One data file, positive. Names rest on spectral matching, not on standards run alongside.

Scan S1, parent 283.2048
81.0704	175 C6H9+
95.0860	715 C7H11+ loss of C13H16O
107.0858	123 C8H11+ loss of C12H16O
109.1015	267 C8H13+ loss of C12H14O
121.1013	203 C9H13+ loss of C11H14O
123.1170	159 C9H15+ loss of C11H12O
133.0649	130 C9H9O+ loss of C11H18
147.0803	140 C10H11O+ loss of C10H16
147.1167	289 C11H15+ loss of C9H12O
149.0960	556 C10H13O+ loss of C10H14
159.1167	190 C12H15+ loss of C8H12O
171.0803	137 C12H11O+ loss of C8H16
173.1324	173 C13H17+ loss of C7H10O
175.1117	154 C12H15O+ loss of C8H12
185.0961	111 C13H13O+ loss of C7H14
187.1117	310 C13H15O+ loss of C7H12
189.1273	269 C13H17O+ loss of C7H10
199.1117	137 C14H15O+ loss of C6H12
201.1274	125 C14H17O+ loss of C6H10
213.1274	142 C15H17O+ loss of C5H10
241.1585	280 C17H21O+ loss of C3H6
283.2053	999 C20H27O+ precursor
Identity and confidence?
Ion formula C20H27O+; adduct and structure open. It comes off at 5.3 min.

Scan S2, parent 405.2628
81.0704	94 C6H9+
89.0602	99
93.0703	92 C7H9+
95.0860	95 C7H11+
105.0702	121 C8H9+
107.0858	91 C8H11+
109.1015	147 C8H13+
111.1171	88 C8H15+
121.0649	110 C8H9O+
121.1013	92 C9H13+
123.1170	253 C9H15+
149.0961	218 C10H13O+
149.1324	186 C11H17+
173.1324	208 C13H17+
177.1272	203 C12H17O+
191.1429	175 C13H19O+
231.1741	152 C16H23O+ loss of C8H14O4
269.2261	318 C20H29+ loss of C4H8O5
270.2294	104
287.2366	999 C20H31O+ loss of C4H6O4
288.2399	282
405.2627	99 C24H37O5+ precursor
What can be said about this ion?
Likely formula C24H36O5 ([M+H]+, ion C24H37O5+). It comes off at 5.4 min.

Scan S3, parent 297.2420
81.0705	307 C6H9+
83.0861	99 C6H11+
93.0703	103 C7H9+
95.0860	359 C7H11+
97.1016	73 C7H13+
107.0859	85 C8H11+ loss of C10H22O3
109.1015	240 C8H13+ loss of C10H20O3
121.1014	140 C9H13+ loss of C9H20O3
123.1170	110 C9H15+ loss of C9H18O3
135.1168	118 C10H15+ loss of C8H18O3
141.1273	82 C9H17O+ loss of C9H16O2
145.1011	79 C11H13+ loss of C7H20O3
153.1273	132 C10H17O+ loss of C8H16O2
169.1222	142 C10H17O2+ loss of C8H16O
169.1586	160 C11H21O+ loss of C7H12O2
183.1380	999 C11H19O2+ loss of C7H14O
184.1413	152
251.2368	217 C17H31O+ loss of CH2O2
253.1948	63
261.2212	64 C18H29O+ loss of 2 H2O
279.2316	274 C18H31O2+ loss of H2O
280.2348	71
Best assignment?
Ion formula C18H33O3+; adduct and structure open. It comes off at 5.4 min.

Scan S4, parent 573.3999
85.1017	221 C6H13+
87.0446	150 C4H7O2+
89.0602	999
90.0635	45
91.0547	30
93.0704	41 C7H9+
121.0650	277 C8H9O+
131.0705	46 C6H11O3+
133.0860	614
134.0893	38
135.0805	41 C9H11O+
147.0804	101 C10H11O+
149.0961	54 C10H13O+
163.1117	35
165.0910	166 C10H13O2+
177.1122	138
209.1171	65 C12H17O3+
247.2055	219 C17H27O+
248.2086	47
291.2315	260 C19H31O2+
292.2351	64
Which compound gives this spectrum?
Ion formula C31H57O9+; adduct and structure open. Class: Phenol ethers. It comes off at 5.4 min.

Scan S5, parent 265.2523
81.0705	430 C6H9+ loss of C12H24O
83.0861	386 C6H11+ loss of C12H22O
93.0704	174 C7H9+ loss of C11H24O
95.0860	999 C7H11+ loss of C11H22O
97.1016	376 C7H13+ loss of C11H20O
107.0859	169 C8H11+ loss of C10H22O
109.1015	382 C8H13+ loss of C10H20O
111.1171	162 C8H15+ loss of C10H18O
121.1013	315 C9H13+ loss of C9H20O
123.1170	163 C9H15+ loss of C9H18O
135.1169	293 C10H15+ loss of C8H18O
149.1324	197 C11H17+ loss of C7H16O
155.0854	123
159.1168	139
163.1480	125 C12H19+ loss of C6H14O
171.1168	288
173.1325	196
197.1326	133
211.1481	121
225.1633	175
247.2419	386 C18H31+ loss of H2O
265.2524	813 C18H33O+ precursor
Best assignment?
Ion formula C18H33O+; adduct and structure open. It comes off at 5.5 min.

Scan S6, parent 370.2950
81.0705	68 C6H9+
85.1017	257 C6H13+
89.0602	457
91.0546	62 C7H7+
93.0704	104 C7H9+
95.0860	97 C7H11+
97.1017	59 C7H13+
109.1015	75 C8H13+
121.0650	752 C8H9O+
122.0684	76
133.0861	278
139.0754	77 C8H11O2+
147.0803	48 C10H11O+
165.0910	519 C10H13O2+
166.0760	56
166.0945	70
167.0813	69
182.1178	67 C10H16NO2+ loss of C11H24O2
227.1277	999 C12H19O4+ loss of C9H21N
228.1310	162
262.0712	75
268.2633	130 C17H34NO+ loss of C4H6O3
Which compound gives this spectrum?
Likely formula C21H36O4 ([M+NH4]+, ion C21H40NO4+). It comes off at 5.5 min.
Possible structures for C21H36O4 [M+NH4]+ (probability): CCCCCCC(C)(C)c1ccc(OCCOCCOCCO)cc1, p=29% | none of these, p=71%

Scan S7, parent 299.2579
81.0705	585 C6H9+
83.0861	589 C6H11+
95.0860	633 C7H11+
97.1016	595 C7H13+
107.0858	218 C8H11+ loss of C10H24O3
109.1015	737 C8H13+ loss of C10H22O3
111.1171	307 C8H15+ loss of C10H20O3
121.1014	237 C9H13+ loss of C9H22O3
123.1170	477 C9H15+ loss of C9H20O3
131.0856	261 C10H11+ loss of C8H24O3
133.1012	999 C10H13+ loss of C8H22O3
135.1169	230 C10H15+ loss of C8H20O3
141.1273	262 C9H17O+ loss of C9H18O2
145.1011	203 C11H13+ loss of C7H22O3
147.1168	361 C11H15+ loss of C7H20O3
159.1167	317 C12H15+ loss of C6H20O3
173.1324	893
199.1481	217
245.2262	235 C18H29+ loss of 3 H2O
253.1948	257
255.2105	808
299.2574	336 C18H35O3+ precursor
What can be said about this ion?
Ion formula C18H35O3+; adduct and structure open. It comes off at 5.5 min.

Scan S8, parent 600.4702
81.0705	37
83.0861	38 C6H11+
85.1018	158 C6H13+
87.0446	85 C4H7O2+
89.0603	999 C4H9O2+
90.0635	49
95.0860	41
97.1017	58 C7H13+
101.0602	35
109.1016	38
111.1172	40 C8H15+
117.0913	166 C6H13O2+
131.0704	48 C6H11O3+
133.0860	576 C6H13O3+
134.0894	41
177.1122	197 C8H17O4+
221.1380	34 C10H21O5+
257.2472	56 C16H33O2+
301.2730	39 C18H37O3+
415.2530	48 C18H39O10+ loss of C12H27N
447.3468	39
583.4440	48 C30H63O10+ loss of NH3
What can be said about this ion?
Level 3: C30H62O10 | [M+NH4]+ | Polidocanol or isomer | CCCCCCCCCCCCOCCOCCOCCOCCOCCOCCOCCOCCOCCO The spectrum does not place double bonds or branches. It comes off at 5.5 min.

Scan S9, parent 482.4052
85.1017	236 C6H13+
87.0446	31
89.0602	999
90.0634	42
97.1016	31
99.1172	36
117.0913	35
133.0860	643
134.0893	49
177.1121	207
183.2106	38
195.1225	40
239.1487	37
271.2628	38
283.1749	281 C12H27O7+ loss of C13H29N
284.1780	40
465.3784	223 C25H53O7+ loss of NH3
466.3819	81
Best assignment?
Likely formula C25H52O7 ([M+NH4]+, ion C25H56NO7+). It comes off at 5.6 min.
Possible structures for C25H52O7 [M+NH4]+ (probability): CCCCCCCCCCCCCOCCOCCOCCOCCOCCOCCO, p=30% | CC(C)CCCCCCCCCCOCCOCCOCCOCCOCCOCCO, p=9% | none of these, p=61%

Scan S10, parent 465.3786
85.1018	219 C6H13+
87.0446	32
89.0603	999
90.0635	47
97.1016	36
101.0601	87 C5H9O2+
117.0912	37
133.0860	559
134.0893	40
177.1122	133
184.0995	60
239.1489	55 C10H23O6+
283.1748	98 C12H27O7+ loss of C13H26
421.3535	34
Best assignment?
Likely formula C25H52O7 ([M+H]+, ion C25H53O7+). Class: Organooxygen compounds. It comes off at 5.6 min.
Possible structures for C25H52O7 [M+H]+ (probability): CCCCCCCCCCCCCOCCOCCOCCOCCOCCOCCO, p=30% | CC(C)CCCCCCCCCCOCCOCCOCCOCCOCCOCCO, p=5% | none of these, p=65%

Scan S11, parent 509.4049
85.1017	178 C6H13+
87.0446	50 C4H7O2+
89.0602	999
90.0635	50
115.0757	38
117.0913	51 C6H13O2+
133.0860	623
134.0893	40
177.1121	151
283.1750	71 C12H27O7+
327.2010	57 C14H31O8+ loss of C13H26
465.3785	42 C25H53O7+ loss of C2H4O
Which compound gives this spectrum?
Likely formula C27H56O8 ([M+H]+, ion C27H57O8+). Class: Organooxygen compounds. It comes off at 5.6 min.
Possible structures for C27H56O8 [M+H]+ (probability): CCCCCCCCCCCCCOCCOCCOCCOCCOCCOCCOCCO, p=13% | CC(C)CCCCCCCCCCOCCOCCOCCOCCOCCOCCOCCO, p=9% | none of these, p=78%

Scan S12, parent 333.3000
85.1017	214 C6H13+
89.0603	999
90.0635	53
107.0706	68 C4H11O3+
133.0860	180
151.0965	492 C6H15O4+ loss of C13H26
152.1000	41
Best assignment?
Ion formula C19H41O4+; adduct and structure open. It comes off at 5.6 min.

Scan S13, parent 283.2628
81.0705	736 C6H9+
83.0861	864 C6H11+
85.1017	490 C6H13+ loss of C12H22O2
93.0704	452 C7H9+ loss of C11H26O2
95.0860	999 C7H11+ loss of C11H24O2
97.0652	346 C6H9O+ loss of C12H26O
97.1016	839 C7H13+ loss of C11H22O2
107.0859	495 C8H11+ loss of C10H24O2
109.1015	632 C8H13+ loss of C10H22O2
111.0807	329 C7H11O+ loss of C11H24O
111.1171	339 C8H15+ loss of C10H20O2
121.1014	710 C9H13+ loss of C9H22O2
123.1170	400 C9H15+ loss of C9H20O2
125.0962	312 C8H13O+ loss of C10H22O
135.1169	726 C10H15+ loss of C8H20O2
139.1117	307 C9H15O+ loss of C9H20O
149.1325	604 C11H17+ loss of C7H18O2
163.1481	416
177.1637	254
242.2476	619
247.2419	569 C18H31+ loss of 2 H2O
265.2524	321 C18H33O+ loss of H2O
Best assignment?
Level 3: C18H34O2 | [M+H]+ | FA 18:1 or isomer. It comes off at 5.7 min.

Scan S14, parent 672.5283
87.0446	81 C4H7O2+
89.0602	999 C4H9O2+
90.0634	45
117.0912	64 C6H13O2+
131.0704	34
133.0860	697 C6H13O3+
134.0893	50
177.1120	224 C8H17O4+
221.1380	37
459.2794	138 C20H43O11+
460.2835	36
What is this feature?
Likely formula C34H70O11 ([M+NH4]+, ion C34H74NO11+). It comes off at 5.7 min.
Possible structures for C34H70O11 [M+NH4]+ (probability): CCCCCCCCCCCCCCOCCOCCOCCOCCOCCOCCOCCOCCOCCOCCO, p=28% | CCCCCCCCCCCCC(C)OCCOCCOCCOCCOCCOCCOCCOCCOCCOCCO (in silico), p=5% | none of these, p=67%

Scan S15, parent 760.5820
83.0861	31
85.1017	94 C6H13+
87.0446	130 C4H7O2+
89.0602	999 C4H9O2+
90.0635	39
97.1016	32
117.0912	119 C6H13O2+
131.0704	49 C6H11O3+
133.0860	627 C6H13O3+
134.0893	39
177.1121	195 C8H17O4+
221.1381	33
547.3323	44 C24H51O13+
What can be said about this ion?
Likely formula C38H78O13 ([M+NH4]+, ion C38H82NO13+). It comes off at 5.7 min.
Possible structures for C38H78O13 [M+NH4]+ (probability): CCCCCCCCCCCCCCOCCOCCOCCOCCOCCOCCOCCOCCOCCOCCOCCOCCO, p=30% | none of these, p=70%

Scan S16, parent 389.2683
81.0704	146 C6H9+
93.0703	173 C7H9+
95.0860	153 C7H11+
105.0703	117 C8H9+
107.0859	217 C8H11+
109.1015	510 C8H13+
119.0857	130 C9H11+
121.1014	185 C9H13+
123.1170	698 C9H15+
133.1012	248 C10H13+
135.1169	384 C10H15+
147.1169	289 C11H15+
149.1325	341 C11H17+
161.1324	314 C12H17+
163.1481	129 C12H19+
175.1481	473 C13H19+
187.1480	118 C14H19+
189.1637	533 C14H21+
201.1637	127 C15H21+ loss of C9H16O4
215.1793	98 C16H23+ loss of C8H14O4
271.2417	999 C20H31+ loss of C4H6O4
272.2451	255
What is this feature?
Ion formula C24H37O4+; adduct and structure open. Class: Prenol lipids. It comes off at 5.7 min.

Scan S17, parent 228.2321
81.0705	25 C6H9+ loss of C8H21NO
83.0861	100 C6H11+ loss of C8H19NO
84.0814	132 C5H10N+ loss of C9H20O
85.0854	8
85.1017	10 C6H13+ loss of C8H17NO
95.0860	28 C7H11+ loss of C7H19NO
97.1017	67 C7H13+ loss of C7H17NO
98.0977	22
109.1016	15 C8H13+ loss of C6H17NO
111.1171	14 C8H15+ loss of C6H15NO
147.0680	13
147.0808	7
163.9670	6
187.1002	7
188.0942	7
188.1071	18
210.2213	36 C14H28N+ loss of H2O
228.2322	999 C14H30NO+ precursor
Annotation?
Likely formula C14H29NO ([M+H]+, ion C14H30NO+). It comes off at 5.7 min.
Possible structures for C14H29NO [M+H]+ (probability): N-tetradecylidenehydroxylamine, CCCCCCCCCCCCCC=NO, p=19% | none of these, p=81%

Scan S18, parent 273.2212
81.0705	27 C6H9+ loss of C13H20O
93.0703	16 C7H9+ loss of C12H20O
95.0860	40 C7H11+ loss of C12H18O
97.0652	50 C6H9O+ loss of C13H20
107.0860	23 C8H11+ loss of C11H18O
109.1016	38 C8H13+ loss of C11H16O
111.0807	40 C7H11O+ loss of C12H18
121.1012	22 C9H13+ loss of C10H16O
123.0807	31 C8H11O+ loss of C11H18
135.0807	18 C9H11O+ loss of C10H18
135.1169	19 C10H15+ loss of C9H14O
145.1014	18 C11H13+ loss of C8H16O
149.0958	25 C10H13O+ loss of C9H16
149.1326	19 C11H17+ loss of C8H12O
163.1116	23 C11H15O+ loss of C8H14
163.1480	22 C12H19+ loss of C7H10O
165.1274	43 C11H17O+ loss of C8H12
177.1635	19 C13H21+ loss of C6H8O
191.1792	19 C14H23+ loss of C5H6O
201.1637	73 C15H21+ loss of C4H8O
255.2107	27 C19H27+ loss of H2O
273.2211	999 C19H29O+ precursor
Annotation?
Likely formula C19H28O ([M+H]+, ion C19H29O+). It comes off at 5.8 min.

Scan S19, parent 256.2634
81.0706	23 C6H9+ loss of C10H25NO
83.0861	73 C6H11+ loss of C10H23NO
84.0814	103 C5H10N+ loss of C11H24O
85.1024	16
95.0860	23 C7H11+ loss of C9H23NO
97.1016	59 C7H13+ loss of C9H21NO
98.0979	17
98.1057	5
109.1015	21 C8H13+ loss of C8H21NO
111.1182	12
123.1182	13
149.0835	6
173.1342	9
175.1004	12
214.1107	5
215.1067	8
216.1270	6
238.2526	28 C16H32N+ loss of H2O
239.2582	5
256.2633	999 C16H34NO+ precursor
What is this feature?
Likely formula C16H33NO ([M+H]+, ion C16H34NO+). It comes off at 5.9 min.

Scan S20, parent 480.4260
83.0861	41 C6H11+
85.1018	176 C6H13+
89.0603	999
90.0636	50
97.1017	58 C7H13+
111.1171	37
133.0860	561
134.0894	43
151.0965	46 C6H15O4+
177.1121	129
195.1228	36
239.1488	209 C10H23O6+
313.3101	32
463.3992	228 C26H55O6+ loss of NH3
464.4028	87
Annotation?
Likely formula C26H54O6 ([M+NH4]+, ion C26H58NO6+). It comes off at 6.0 min.
Possible structures for C26H54O6 [M+NH4]+ (probability): 2-[2-[2-[2-(2-hexadecoxyethoxy)ethoxy]ethoxy]ethoxy]ethanol, CCCCCCCCCCCCCCCCOCCOCCOCCOCCOCCO, p=48% | none of these, p=52%

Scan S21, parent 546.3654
83.0862	38
85.1018	174 C6H13+
89.0603	999 C4H9O2+
90.0635	44
97.1018	54 C7H13+
107.0707	32
117.0913	73 C6H13O2+
133.0861	618 C6H13O3+
134.0895	37
151.0965	44 C6H15O4+
173.1539	42 C10H21O2+
177.1121	128 C8H17O4+
239.1488	256 C10H23O6+
299.2940	44 C19H39O2+
449.3835	691 C25H53O6+ loss of H3NO3S
450.3868	226
Annotation?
Likely formula C25H52O9S ([M+NH4]+, ion C25H56NO9S+). It comes off at 6.3 min.
Possible structures for C25H52O9S [M+NH4]+ (probability): CCCCCCCCCCCCCCCOCCOCCOCCOCCOCCOS(=O)(=O)O, p=47% | none of these, p=53%

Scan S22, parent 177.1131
81.0453	69 C4H5N2+ loss of C5H8N2
82.0532	142
83.0605	57 C4H7N2+ loss of C5H6N2
93.0452	57 C5H5N2+ loss of C4H8N2
94.0532	109 C5H6N2+•
95.0609	392 C5H7N2+ loss of C4H6N2
96.0557	86 C4H6N3+ loss of C5H7N
97.0764	74 C5H9N2+ loss of C4H4N2
109.0765	90 C6H9N2+ loss of C3H4N2
110.0716	282 C5H8N3+ loss of C4H5N
112.0874	57 C5H10N3+ loss of C4H3N
120.0559	87 C6H6N3+ loss of C3H7N
122.0715	120 C6H8N3+ loss of C3H5N
134.0714	302 C7H8N3+ loss of C2H5N
135.0666	107 C6H7N4+ loss of C3H6
135.0789	470 C7H9N3+•
136.0875	495 C7H10N3+ loss of C2H3N
137.0822	999 C6H9N4+ loss of C3H4
138.1025	58 C7H12N3+ loss of C2HN
154.0973	53
161.0821	134 C8H9N4+ loss of CH4
177.1132	456 C9H13N4+ precursor
What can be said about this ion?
Ion formula C9H13N4+; adduct and structure open. It comes off at 6.5 min.

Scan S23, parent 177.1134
81.0453	73 C4H5N2+ loss of C5H8N2
82.0532	188
83.0606	64 C4H7N2+ loss of C5H6N2
93.0452	67 C5H5N2+ loss of C4H8N2
94.0531	124 C5H6N2+•
95.0609	400 C5H7N2+ loss of C4H6N2
96.0557	91 C4H6N3+ loss of C5H7N
97.0766	68 C5H9N2+ loss of C4H4N2
109.0768	79 C6H9N2+ loss of C3H4N2
110.0716	265 C5H8N3+ loss of C4H5N
111.0799	70
120.0558	102 C6H6N3+ loss of C3H7N
122.0715	117 C6H8N3+ loss of C3H5N
134.0714	305 C7H8N3+ loss of C2H5N
135.0666	106 C6H7N4+ loss of C3H6
135.0789	421 C7H9N3+•
136.0875	432 C7H10N3+ loss of C2H3N
137.0822	999 C6H9N4+ loss of C3H4
150.1026	70 C8H12N3+ loss of HCN
161.0822	121 C8H9N4+ loss of CH4
175.0981	75
177.1133	463 C9H13N4+ precursor
What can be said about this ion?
Ion formula C9H13N4+; adduct and structure open. It comes off at 6.9 min.

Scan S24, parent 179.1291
81.0454	70 C4H5N2+ loss of C5H10N2
95.0609	249 C5H7N2+ loss of C4H8N2
96.0561	99 C4H6N3+ loss of C5H9N
97.0765	139 C5H9N2+ loss of C4H6N2
110.0716	209 C5H8N3+ loss of C4H7N
111.0919	95 C6H11N2+ loss of C3H4N2
112.0875	156 C5H10N3+ loss of C4H5N
116.9721	111
120.0559	69 C6H6N3+ loss of C3H9N
122.0715	104 C6H8N3+ loss of C3H7N
136.0870	229 C7H10N3+ loss of C2H5N
137.0822	999 C6H9N4+ loss of C3H6
137.1060	79
138.0672	60
138.0863	71
138.1025	221 C7H12N3+ loss of C2H3N
139.0614	67
139.0978	124 C6H11N4+ loss of C3H4
161.0822	86
162.1025	103 C9H12N3+ loss of NH3
163.0970	63 C8H11N4+ loss of CH4
179.1288	284 C9H15N4+ precursor
What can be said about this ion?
Ion formula C9H15N4+; adduct and structure open. It comes off at 7.5 min.

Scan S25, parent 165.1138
83.0610	362 C4H7N2+ loss of C4H6N2
107.0607	300 C6H7N2+ loss of C2H6N2
124.0871	999 C6H10N3+ loss of C2H3N
125.0712	72
125.0824	118 C5H9N4+ loss of C3H4
125.0907	33
148.0869	591 C8H10N3+ loss of NH3
149.0919	47
165.1136	685 C8H13N4+ precursor
Best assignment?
Ion formula C8H13N4+; adduct and structure open. It comes off at 7.8 min.

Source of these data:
Source given for the study: environmental samples
MS platform: Q Exactive
Preparation in this study: Swab extracts analysed by LC-MS/MS on a Q Exactive.
Study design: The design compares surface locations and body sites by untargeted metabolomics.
Area: Driver
Material: car surface swab
Study: MS Human habitat Group 3
